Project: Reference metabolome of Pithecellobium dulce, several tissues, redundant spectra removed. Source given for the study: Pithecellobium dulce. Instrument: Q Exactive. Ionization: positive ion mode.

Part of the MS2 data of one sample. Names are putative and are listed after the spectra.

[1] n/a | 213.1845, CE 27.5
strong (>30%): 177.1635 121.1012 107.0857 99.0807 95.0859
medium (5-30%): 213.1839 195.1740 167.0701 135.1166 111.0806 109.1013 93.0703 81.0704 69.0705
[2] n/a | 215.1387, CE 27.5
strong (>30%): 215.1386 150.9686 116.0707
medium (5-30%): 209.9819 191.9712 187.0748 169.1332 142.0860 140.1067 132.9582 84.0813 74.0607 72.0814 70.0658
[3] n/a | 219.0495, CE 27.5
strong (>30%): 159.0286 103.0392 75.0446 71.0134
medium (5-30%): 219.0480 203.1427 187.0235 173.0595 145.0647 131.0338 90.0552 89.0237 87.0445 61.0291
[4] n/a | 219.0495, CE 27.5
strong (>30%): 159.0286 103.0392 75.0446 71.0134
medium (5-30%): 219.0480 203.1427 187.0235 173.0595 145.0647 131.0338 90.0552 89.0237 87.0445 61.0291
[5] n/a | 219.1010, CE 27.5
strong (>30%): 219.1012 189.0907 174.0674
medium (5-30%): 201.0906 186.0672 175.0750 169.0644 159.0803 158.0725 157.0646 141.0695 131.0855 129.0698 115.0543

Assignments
1 (213.1845): C13H25O2+; most likely C13H24O2 as [M+H]+. No structure assigned.
Fragment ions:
  213.1839 C13H25O2+ precursor
  195.1740 C13H23O+ loss of H2O
  177.1635 C13H21+ loss of 2 H2O
  135.1166 C10H15+ loss of C3H10O2
  111.0806 C7H11O+
  109.1013 C8H13+
  107.0857 C8H11+
  99.0807 C6H11O+
  95.0859 C7H11+
  93.0703 C7H9+
  81.0704 C6H9+
  69.0705 C5H9+
2 (215.1387): C10H19N2O3+; most likely C10H18N2O3 as [M+H]+. No structure assigned. Likely class: Carboxylic acids and derivatives.
Fragment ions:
  215.1386 C10H19N2O3+ precursor
  169.1332 C9H17N2O+ loss of CH2O2
  142.0860 C7H12NO2+ loss of C3H7NO
  140.1067 C8H14NO+ loss of C2H5NO2
  116.0707 C5H10NO2+ loss of C5H9NO
  84.0813 C5H10N+
  74.0607 C3H8NO+
  72.0814 C4H10N+
  70.0658 C4H8N+
3 (219.0495): C8H11O7+; most likely C8H10O7 as [M+H]+. No structure assigned.
Fragment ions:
  219.0480 C8H11O7+ precursor
  187.0235 C7H7O6+ loss of CH4O
  159.0286 C6H7O5+ loss of C2H4O2
  131.0338 C5H7O4+ loss of C3H4O3
  103.0392 C4H7O3+
  89.0237 C3H5O3+
  87.0445 C4H7O2+
  75.0446 C3H7O2+
  71.0134 C3H3O2+
  61.0291 C2H5O2+
4 (219.0495): C8H11O7+; most likely C8H10O7 as [M+H]+. No structure assigned.
Fragment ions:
  219.0480 C8H11O7+ precursor
  187.0235 C7H7O6+ loss of CH4O
  159.0286 C6H7O5+ loss of C2H4O2
  131.0338 C5H7O4+ loss of C3H4O3
  103.0392 C4H7O3+
  89.0237 C3H5O3+
  87.0445 C4H7O2+
  75.0446 C3H7O2+
  71.0134 C3H3O2+
  61.0291 C2H5O2+
5 (219.1010): Composition C13H15O3+; not identified further.
Fragment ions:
  219.1012 C13H15O3+ precursor
  201.0906 C13H13O2+ loss of H2O
  189.0907 C12H13O2+ loss of CH2O
  186.0672 C12H10O2+•
  175.0750 C11H11O2+ loss of C2H4O
  174.0674 C11H10O2+•
  169.0644 C12H9O+ loss of CH6O2
  159.0803 C11H11O+ loss of C2H4O2
  158.0725 C11H10O+•
  157.0646 C11H9O+ loss of C2H6O2
  141.0695 C11H9+ loss of C2H6O3
  131.0855 C10H11+ loss of C3H4O3
  129.0698 C10H9+ loss of C3H6O3
  115.0543 C9H7+
